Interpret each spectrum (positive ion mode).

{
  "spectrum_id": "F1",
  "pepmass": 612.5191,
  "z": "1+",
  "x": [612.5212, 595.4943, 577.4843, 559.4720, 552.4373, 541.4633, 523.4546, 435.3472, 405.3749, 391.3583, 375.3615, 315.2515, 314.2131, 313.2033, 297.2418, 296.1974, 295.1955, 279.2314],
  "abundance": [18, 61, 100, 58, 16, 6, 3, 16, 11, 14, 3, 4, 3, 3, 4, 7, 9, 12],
  "assignment": ["C36H70NO6+ precursor", "C36H67O6+ (NH3 lost)", "C36H65O5+ (H2O + NH3 lost)", "C36H63O4+ (2 H2O + NH3 lost)", "C33H60O6+•", "C36H61O3+ (H9NO3 lost)", "", "", "C27H49O2+", "C26H47O2+", "", "", "", "", "", "", "", "C18H31O2+"]
}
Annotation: Likely formula C36H66O6 ([M+NH4]+, ion C36H70NO6+). tR 135 s.

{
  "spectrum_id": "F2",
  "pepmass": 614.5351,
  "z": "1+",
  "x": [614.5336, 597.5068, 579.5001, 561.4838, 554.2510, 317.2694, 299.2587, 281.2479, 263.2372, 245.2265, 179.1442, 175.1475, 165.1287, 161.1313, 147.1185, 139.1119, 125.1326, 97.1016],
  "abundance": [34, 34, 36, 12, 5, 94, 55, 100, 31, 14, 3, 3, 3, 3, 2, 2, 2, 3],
  "assignment": ["C36H72NO6+ precursor", "C36H69O6+ (NH3 lost)", "C36H67O5+ (H2O + NH3 lost)", "", "", "C18H37O4+", "C18H35O3+", "C18H33O2+", "C18H31O+", "C18H29+", "", "", "", "", "", "", "", ""]
}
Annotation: Ion formula C36H72NO6+; adduct and structure open. tR 173 s.

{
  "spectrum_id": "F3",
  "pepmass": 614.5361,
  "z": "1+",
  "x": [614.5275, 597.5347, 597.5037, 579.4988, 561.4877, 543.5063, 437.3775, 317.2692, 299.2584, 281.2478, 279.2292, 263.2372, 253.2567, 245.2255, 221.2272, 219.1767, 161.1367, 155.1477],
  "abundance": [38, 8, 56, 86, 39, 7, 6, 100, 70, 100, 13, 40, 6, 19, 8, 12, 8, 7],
  "assignment": ["", "", "", "C36H67O5+ (H2O + NH3 lost)", "C36H65O4+ (2 H2O + NH3 lost)", "", "", "C18H37O4+", "C18H35O3+", "C18H33O2+", "", "C18H31O+", "", "C18H29+", "C16H29+", "", "", ""]
}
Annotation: Ion formula C36H72NO6+; adduct and structure open. tR 196 s.

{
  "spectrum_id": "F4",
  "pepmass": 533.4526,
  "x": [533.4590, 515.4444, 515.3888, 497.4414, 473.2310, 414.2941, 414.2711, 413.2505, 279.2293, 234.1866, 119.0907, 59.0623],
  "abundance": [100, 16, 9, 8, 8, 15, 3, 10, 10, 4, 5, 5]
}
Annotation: Unassigned. tR 198 s.

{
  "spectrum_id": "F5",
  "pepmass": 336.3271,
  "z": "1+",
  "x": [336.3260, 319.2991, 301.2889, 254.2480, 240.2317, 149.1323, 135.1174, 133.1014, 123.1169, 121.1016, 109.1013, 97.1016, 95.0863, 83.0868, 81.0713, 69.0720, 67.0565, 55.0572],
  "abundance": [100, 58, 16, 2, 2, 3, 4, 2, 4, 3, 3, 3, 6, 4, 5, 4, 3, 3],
  "assignment": ["C22H42NO+ precursor", "C22H39O+ (NH3 lost)", "C22H37+ (H2O + NH3 lost)", "", "", "C11H17+ (C11H25NO lost)", "C10H15+", "C10H13+", "C9H15+", "C9H13+", "C8H13+", "C7H13+", "C7H11+", "", "", "", "", ""]
}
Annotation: Ion formula C22H42NO+; adduct and structure open. tR 231 s.

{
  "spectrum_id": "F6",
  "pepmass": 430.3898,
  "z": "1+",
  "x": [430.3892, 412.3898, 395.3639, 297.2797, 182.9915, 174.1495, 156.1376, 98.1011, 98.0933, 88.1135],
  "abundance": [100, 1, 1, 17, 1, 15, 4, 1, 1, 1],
  "assignment": ["C25H52NO4+ precursor", "", "", "C19H37O2+ (C6H15NO2 lost)", "", "C9H20NO2+", "C9H18NO+", "", "", ""]
}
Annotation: Likely formula C25H51NO4 ([M+H]+, ion C25H52NO4+). Likely class: Fatty Acyls. tR 262 s.
Structure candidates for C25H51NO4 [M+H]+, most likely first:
CCCCCCCCCCCCCCCC(=O)OC(C)CN(CC(C)O)CC(C)O (in silico) (17%)
none of these (83%)

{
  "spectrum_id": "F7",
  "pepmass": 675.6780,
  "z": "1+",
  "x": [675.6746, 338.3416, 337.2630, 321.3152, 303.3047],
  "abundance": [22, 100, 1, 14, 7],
  "assignment": ["C44H87N2O2+ precursor", "C22H44NO+", "", "C22H41O+", "C22H39+"]
}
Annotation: Ion formula C44H87N2O2+; adduct and structure open. Likely class: Fatty Acyls. tR 271 s.

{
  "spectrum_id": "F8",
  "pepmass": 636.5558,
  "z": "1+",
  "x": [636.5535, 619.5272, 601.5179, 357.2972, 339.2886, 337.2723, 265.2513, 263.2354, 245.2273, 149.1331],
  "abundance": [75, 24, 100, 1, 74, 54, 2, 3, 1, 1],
  "assignment": ["C39H74NO5+ precursor", "C39H71O5+ (NH3 lost)", "C39H69O4+ (H2O + NH3 lost)", "", "C21H39O3+", "C21H37O3+", "", "", "", ""]
}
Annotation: Lipid: DG 18:1_18:2 (C39H70O5, [M+NH4]+). Double-bond positions are not determined. tR 460 s.

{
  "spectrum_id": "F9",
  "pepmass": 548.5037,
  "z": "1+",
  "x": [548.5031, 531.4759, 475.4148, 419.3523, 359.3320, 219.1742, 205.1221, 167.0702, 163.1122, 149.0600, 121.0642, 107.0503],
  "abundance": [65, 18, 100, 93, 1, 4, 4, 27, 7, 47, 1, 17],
  "assignment": ["C35H66NO3+ precursor", "C35H63O3+ (NH3 lost)", "C31H55O3+ (C4H11N lost)", "C27H47O3+ (C8H19N lost)", "", "C15H23O+", "C13H17O2+", "C9H11O3+", "C11H15O+", "C9H9O2+", "", "C7H7O+"]
}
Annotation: Ion formula C35H66NO3+; adduct and structure open. Likely class: Fatty Acyls. tR 489 s.

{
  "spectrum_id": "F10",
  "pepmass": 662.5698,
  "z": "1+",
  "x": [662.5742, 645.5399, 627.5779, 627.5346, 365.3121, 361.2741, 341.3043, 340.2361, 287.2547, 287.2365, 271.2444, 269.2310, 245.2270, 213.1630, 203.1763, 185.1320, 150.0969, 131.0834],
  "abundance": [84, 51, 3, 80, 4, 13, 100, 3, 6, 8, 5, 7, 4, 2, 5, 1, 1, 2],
  "assignment": ["C41H76NO5+ precursor", "", "", "C41H71O4+ (H2O + NH3 lost)", "", "C23H37O3+", "C21H41O3+", "", "", "C20H31O+", "", "", "", "", "", "", "", ""]
}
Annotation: Level 3: DG 18:0_20:4 | C41H72O5 | [M+NH4]+. tR 490 s.

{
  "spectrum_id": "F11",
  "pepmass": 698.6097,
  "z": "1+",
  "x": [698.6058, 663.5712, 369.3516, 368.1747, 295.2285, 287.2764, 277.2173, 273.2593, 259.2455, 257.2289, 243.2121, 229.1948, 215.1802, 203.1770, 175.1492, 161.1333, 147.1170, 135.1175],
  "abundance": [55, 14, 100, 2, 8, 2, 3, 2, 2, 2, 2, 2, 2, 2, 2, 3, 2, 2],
  "assignment": ["C45H80NO4+ precursor", "C45H75O3+ (H2O + NH3 lost)", "C27H45+", "", "C18H31O3+", "", "", "", "", "", "", "", "", "", "", "", "", ""]
}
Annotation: Likely formula C45H76O4 ([M+NH4]+, ion C45H80NO4+). Likely class: Steroids and steroid derivatives. tR 513 s.

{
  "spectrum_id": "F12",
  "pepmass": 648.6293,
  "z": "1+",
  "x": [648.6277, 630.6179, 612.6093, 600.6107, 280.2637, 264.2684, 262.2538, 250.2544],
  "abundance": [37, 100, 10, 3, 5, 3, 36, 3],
  "assignment": ["C42H82NO3+ precursor", "C42H80NO2+ (H2O lost)", "C42H78NO+ (2 H2O lost)", "", "C18H34NO+", "", "C18H32N+", ""]
}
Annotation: Likely formula C42H81NO3 ([M+H]+, ion C42H82NO3+). Likely class: Sphingolipids. tR 520 s.

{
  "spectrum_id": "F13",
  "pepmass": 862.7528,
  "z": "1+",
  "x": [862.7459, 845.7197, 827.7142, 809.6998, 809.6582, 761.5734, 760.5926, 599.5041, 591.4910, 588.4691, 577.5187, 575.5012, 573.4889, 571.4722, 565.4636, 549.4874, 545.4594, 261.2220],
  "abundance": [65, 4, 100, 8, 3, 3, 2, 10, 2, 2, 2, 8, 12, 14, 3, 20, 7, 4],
  "assignment": ["C53H100NO7+ precursor", "C53H97O7+ (NH3 lost)", "C53H95O6+ (H2O + NH3 lost)", "C53H93O5+ (2 H2O + NH3 lost)", "", "", "", "", "", "", "", "C37H67O4+", "C37H65O4+", "", "", "C35H65O4+", "C35H61O4+", "C18H29O+"]
}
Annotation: Likely formula C53H96O7 ([M+NH4]+, ion C53H100NO7+). tR 543 s.

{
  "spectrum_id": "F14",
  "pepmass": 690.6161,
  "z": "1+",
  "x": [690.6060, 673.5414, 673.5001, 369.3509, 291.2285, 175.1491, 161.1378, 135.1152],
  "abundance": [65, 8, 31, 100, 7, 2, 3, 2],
  "assignment": ["", "", "", "C27H45+", "", "", "", ""]
}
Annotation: [M+NH4]+ of CE 20:4, C47H76O2 (rule-based lipid annotation). tR 912 s.

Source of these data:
Method: reversed phase LC-QTOF
Run type: pooled QC
Project: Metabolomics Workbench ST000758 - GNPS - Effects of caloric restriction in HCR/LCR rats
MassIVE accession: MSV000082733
